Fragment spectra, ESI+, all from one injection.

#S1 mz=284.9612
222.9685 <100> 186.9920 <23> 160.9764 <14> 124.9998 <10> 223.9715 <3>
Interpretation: Neutral formula C6H12Cl3O4P ([M+H]+); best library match Tris(2-chloroethyl) phosphate, SMILES O=P(OCCCl)(OCCCl)OCCCl. (Organic acids and derivatives / Organic phosphoric acids and derivatives). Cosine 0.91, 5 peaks. It comes off at 38.2 min.

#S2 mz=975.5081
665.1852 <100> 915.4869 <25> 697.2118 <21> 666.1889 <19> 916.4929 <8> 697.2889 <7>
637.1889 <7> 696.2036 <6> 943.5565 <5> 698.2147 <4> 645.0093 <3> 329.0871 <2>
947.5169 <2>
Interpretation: Not annotated. It comes off at 36.5 min.

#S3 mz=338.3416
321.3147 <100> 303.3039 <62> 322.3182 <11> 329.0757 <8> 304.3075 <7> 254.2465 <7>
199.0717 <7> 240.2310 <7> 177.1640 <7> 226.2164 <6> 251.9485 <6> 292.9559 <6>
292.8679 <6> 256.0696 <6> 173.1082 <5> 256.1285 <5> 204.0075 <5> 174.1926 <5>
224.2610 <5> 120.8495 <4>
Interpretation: Ion formula C22H44NO+; adduct and structure open. It comes off at 29.4 min.

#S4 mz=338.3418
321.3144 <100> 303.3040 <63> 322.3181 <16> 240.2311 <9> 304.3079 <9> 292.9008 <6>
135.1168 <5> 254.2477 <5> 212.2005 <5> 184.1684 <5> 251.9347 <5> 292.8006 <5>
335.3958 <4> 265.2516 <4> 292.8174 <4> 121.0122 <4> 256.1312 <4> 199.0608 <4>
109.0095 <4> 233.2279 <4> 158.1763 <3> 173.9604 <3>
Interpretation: Fragment formulas: 321.3144 C22H41O+, 303.3040 C22H39+, 254.2477 C16H32NO+, 212.2005 C13H26NO+, 135.1168 C10H15+. Ion formula C22H44NO+; adduct and structure open. It comes off at 29.2 min.

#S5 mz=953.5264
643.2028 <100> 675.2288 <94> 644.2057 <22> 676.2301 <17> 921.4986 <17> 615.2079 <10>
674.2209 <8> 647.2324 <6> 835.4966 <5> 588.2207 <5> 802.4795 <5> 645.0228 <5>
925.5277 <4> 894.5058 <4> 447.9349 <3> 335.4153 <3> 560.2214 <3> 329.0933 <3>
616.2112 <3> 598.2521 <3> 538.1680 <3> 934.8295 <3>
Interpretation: Unknown. It comes off at 35.9 min.

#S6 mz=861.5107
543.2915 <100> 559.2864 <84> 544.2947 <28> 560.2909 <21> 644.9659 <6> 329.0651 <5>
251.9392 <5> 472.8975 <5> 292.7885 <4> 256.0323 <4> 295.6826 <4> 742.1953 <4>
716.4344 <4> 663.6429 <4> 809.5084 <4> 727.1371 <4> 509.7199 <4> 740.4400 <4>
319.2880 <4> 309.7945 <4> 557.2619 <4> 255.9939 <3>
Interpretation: No annotation. It comes off at 32.8 min.

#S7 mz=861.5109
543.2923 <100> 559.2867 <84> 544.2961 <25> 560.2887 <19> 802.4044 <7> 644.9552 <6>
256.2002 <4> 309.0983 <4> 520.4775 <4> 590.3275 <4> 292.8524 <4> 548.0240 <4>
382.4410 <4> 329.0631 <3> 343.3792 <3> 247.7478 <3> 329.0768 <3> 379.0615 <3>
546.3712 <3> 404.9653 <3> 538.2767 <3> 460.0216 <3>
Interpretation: Unknown. It comes off at 32.5 min.

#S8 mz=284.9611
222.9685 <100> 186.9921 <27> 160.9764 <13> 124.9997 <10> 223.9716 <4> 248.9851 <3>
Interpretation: [M+H]+, C6H12Cl3O4P, C(Cl)COP(=O)(OCCCl)OCCCl, Tris(2-chloroethyl) phosphate [level 2]. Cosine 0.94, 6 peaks. It comes off at 38.1 min.

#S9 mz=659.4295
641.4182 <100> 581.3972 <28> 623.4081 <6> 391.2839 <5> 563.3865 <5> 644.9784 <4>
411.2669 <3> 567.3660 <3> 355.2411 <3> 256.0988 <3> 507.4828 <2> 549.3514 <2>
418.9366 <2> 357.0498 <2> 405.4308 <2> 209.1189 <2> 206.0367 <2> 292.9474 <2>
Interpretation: Assigned ions: 641.4182 C42H57O5+, 623.4081 C42H55O4+, 581.3972 C40H53O3+. C42H58O6, seen as [M+H]+; assigned to Fucoxanthin, CC(=O)OC1CC(C)(C)C(=C=CC(C)=CC=CC(C)=CC=CC=C(C)C=CC=C(C)C(=O)CC23OC2(C)CC(O)CC3(C)C)C(C)(O)C1. It comes off at 29.6 min.
Ranked candidates for C42H58O6 [M+H]+: Fucoxanthin, CC(=O)OC1CC(C)(C)C(=C=CC(C)=CC=CC(C)=CC=CC=C(C)C=CC=C(C)C(=O)CC23OC2(C)CC(O)CC3(C)C)C(C)(O)C1 0.92; none of these 0.08

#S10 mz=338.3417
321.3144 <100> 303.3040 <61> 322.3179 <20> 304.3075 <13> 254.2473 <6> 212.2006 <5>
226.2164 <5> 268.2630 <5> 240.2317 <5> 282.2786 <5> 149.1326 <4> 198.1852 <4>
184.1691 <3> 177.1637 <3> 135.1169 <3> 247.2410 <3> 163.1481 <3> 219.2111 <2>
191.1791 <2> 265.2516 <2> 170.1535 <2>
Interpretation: Fragments: 321.3144 C22H41O+, 303.3040 C22H39+, 268.2630 C17H34NO+, 254.2473 C16H32NO+, 226.2164 C14H28NO+, 212.2006 C13H26NO+. Ion formula C22H44NO+; adduct and structure open. It comes off at 27.7 min.

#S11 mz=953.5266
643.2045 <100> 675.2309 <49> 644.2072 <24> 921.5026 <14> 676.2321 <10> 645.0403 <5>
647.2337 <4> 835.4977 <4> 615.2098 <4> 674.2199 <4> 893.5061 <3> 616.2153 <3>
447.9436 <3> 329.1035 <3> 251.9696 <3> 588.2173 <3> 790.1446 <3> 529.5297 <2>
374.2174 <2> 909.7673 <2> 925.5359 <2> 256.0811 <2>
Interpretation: Unassigned. It comes off at 37.1 min.

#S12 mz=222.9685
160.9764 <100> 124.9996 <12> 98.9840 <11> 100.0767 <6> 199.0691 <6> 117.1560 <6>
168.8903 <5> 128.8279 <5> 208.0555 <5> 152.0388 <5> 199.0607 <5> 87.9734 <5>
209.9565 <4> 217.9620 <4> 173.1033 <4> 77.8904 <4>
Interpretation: Ion formula C4H10Cl2O4P+; adduct and structure open. Possibly formed in the source. It comes off at 28.2 min.

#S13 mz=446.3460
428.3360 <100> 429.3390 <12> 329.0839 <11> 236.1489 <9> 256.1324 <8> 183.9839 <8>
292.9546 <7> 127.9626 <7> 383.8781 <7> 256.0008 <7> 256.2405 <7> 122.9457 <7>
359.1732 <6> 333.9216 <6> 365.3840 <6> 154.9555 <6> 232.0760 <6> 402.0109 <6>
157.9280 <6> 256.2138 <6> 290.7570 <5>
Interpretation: Not annotated. It comes off at 31.3 min.

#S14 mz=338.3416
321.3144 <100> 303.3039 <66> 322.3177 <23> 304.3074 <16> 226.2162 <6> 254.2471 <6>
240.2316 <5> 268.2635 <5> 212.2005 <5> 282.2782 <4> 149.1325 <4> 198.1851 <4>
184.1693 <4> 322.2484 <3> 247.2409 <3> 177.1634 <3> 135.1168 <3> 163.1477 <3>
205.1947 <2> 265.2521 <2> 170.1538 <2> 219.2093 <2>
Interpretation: Assigned ions: 321.3144 C22H41O+, 303.3039 C22H39+, 226.2162 C14H28NO+. Ion formula C22H44NO+; adduct and structure open. It comes off at 28.3 min.

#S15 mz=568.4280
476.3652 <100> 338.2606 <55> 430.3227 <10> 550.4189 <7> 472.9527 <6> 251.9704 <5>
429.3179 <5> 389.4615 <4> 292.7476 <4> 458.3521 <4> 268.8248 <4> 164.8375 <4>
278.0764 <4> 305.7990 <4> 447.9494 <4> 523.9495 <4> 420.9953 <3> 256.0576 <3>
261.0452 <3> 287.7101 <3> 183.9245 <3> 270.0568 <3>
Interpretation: No confident match or formula. It comes off at 36.4 min.

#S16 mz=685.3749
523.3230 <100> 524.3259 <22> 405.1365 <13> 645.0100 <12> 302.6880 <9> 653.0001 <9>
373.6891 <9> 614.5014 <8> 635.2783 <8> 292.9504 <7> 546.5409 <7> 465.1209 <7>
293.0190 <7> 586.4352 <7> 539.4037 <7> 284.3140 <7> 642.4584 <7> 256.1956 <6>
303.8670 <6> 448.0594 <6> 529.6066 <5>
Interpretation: Unknown. It comes off at 33.2 min.

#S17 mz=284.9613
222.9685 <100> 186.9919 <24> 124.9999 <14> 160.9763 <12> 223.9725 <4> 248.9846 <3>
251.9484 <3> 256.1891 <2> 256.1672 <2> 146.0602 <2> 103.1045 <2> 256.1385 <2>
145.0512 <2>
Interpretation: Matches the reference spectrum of Tris(2-chloroethyl) phosphate. Formula C6H12Cl3O4P, ion [M+H]+, structure O=P(OCCCl)(OCCCl)OCCCl. Regioisomers cannot be ruled out by MS2. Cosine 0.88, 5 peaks. It comes off at 28.2 min.

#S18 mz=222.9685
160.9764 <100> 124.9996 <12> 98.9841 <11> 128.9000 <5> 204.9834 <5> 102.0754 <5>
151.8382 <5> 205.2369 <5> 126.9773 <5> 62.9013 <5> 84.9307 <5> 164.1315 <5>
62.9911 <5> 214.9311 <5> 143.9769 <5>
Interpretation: Ion formula C4H10Cl2O4P+; adduct and structure open. Possibly formed in the source. It comes off at 28.6 min.

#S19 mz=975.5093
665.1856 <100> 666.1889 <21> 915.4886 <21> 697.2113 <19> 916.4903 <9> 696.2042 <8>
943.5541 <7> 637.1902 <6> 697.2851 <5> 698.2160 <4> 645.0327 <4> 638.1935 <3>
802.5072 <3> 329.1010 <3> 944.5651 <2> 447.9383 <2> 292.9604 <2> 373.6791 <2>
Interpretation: No annotation. It comes off at 37.0 min.

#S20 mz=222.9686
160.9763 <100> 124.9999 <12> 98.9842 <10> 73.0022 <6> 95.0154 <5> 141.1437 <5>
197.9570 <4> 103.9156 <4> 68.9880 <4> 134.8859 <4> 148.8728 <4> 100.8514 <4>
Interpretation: Ion formula C4H10Cl2O4P+; adduct and structure open. Possibly formed in the source. It comes off at 28.1 min.

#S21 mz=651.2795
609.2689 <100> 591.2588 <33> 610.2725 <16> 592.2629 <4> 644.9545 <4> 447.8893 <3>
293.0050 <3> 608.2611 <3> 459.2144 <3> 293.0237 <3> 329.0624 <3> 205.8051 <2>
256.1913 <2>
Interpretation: Unknown. It comes off at 32.6 min.

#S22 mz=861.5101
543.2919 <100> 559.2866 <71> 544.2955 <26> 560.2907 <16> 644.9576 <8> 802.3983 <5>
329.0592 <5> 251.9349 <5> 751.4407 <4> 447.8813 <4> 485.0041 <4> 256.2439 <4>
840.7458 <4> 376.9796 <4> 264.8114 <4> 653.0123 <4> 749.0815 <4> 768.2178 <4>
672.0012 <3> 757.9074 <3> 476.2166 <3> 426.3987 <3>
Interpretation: Not annotated. It comes off at 32.6 min.

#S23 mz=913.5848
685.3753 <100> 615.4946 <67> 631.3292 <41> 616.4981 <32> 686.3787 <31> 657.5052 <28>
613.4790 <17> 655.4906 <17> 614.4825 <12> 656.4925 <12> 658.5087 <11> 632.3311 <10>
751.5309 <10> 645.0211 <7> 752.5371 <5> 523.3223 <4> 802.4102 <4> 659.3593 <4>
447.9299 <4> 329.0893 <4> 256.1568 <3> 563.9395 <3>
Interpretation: No confident match or formula. It comes off at 33.1 min.

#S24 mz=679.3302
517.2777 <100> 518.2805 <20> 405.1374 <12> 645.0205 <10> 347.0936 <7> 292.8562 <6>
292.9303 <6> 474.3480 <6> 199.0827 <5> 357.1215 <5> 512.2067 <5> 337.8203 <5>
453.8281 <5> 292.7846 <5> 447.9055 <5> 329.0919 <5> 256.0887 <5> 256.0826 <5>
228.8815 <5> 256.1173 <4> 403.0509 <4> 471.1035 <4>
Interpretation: No annotation. It comes off at 34.6 min.

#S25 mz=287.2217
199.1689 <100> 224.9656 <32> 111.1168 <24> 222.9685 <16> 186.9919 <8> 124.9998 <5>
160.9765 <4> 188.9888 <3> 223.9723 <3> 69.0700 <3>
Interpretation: Likely formula C16H30O4 ([M+H]+, ion C16H31O4+). It comes off at 27.1 min.
Ranked candidates for C16H30O4 [M+H]+: 2,2,4-Trimethyl-1,3-pentadienol diisobutyrate, CC(C)C(=O)OCC(C)(C)C(OC(=O)C(C)C)C(C)C 0.19; CCCOC(=O)C(C)(C)CCC(C)(C)C(=O)OCCC (in silico) 0.04; dipropyl 2-(2-methylpropyl)-2-propan-2-ylpropanedioate, CCCOC(=O)C(CC(C)C)(C(=O)OCCC)C(C)C 0.03; none of these 0.74

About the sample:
Species: Palmaria palmata
Instrument: LTQ Orbitrap
Run details: material: seaweed tissue extract; extract: ethyl acetate
Dataset: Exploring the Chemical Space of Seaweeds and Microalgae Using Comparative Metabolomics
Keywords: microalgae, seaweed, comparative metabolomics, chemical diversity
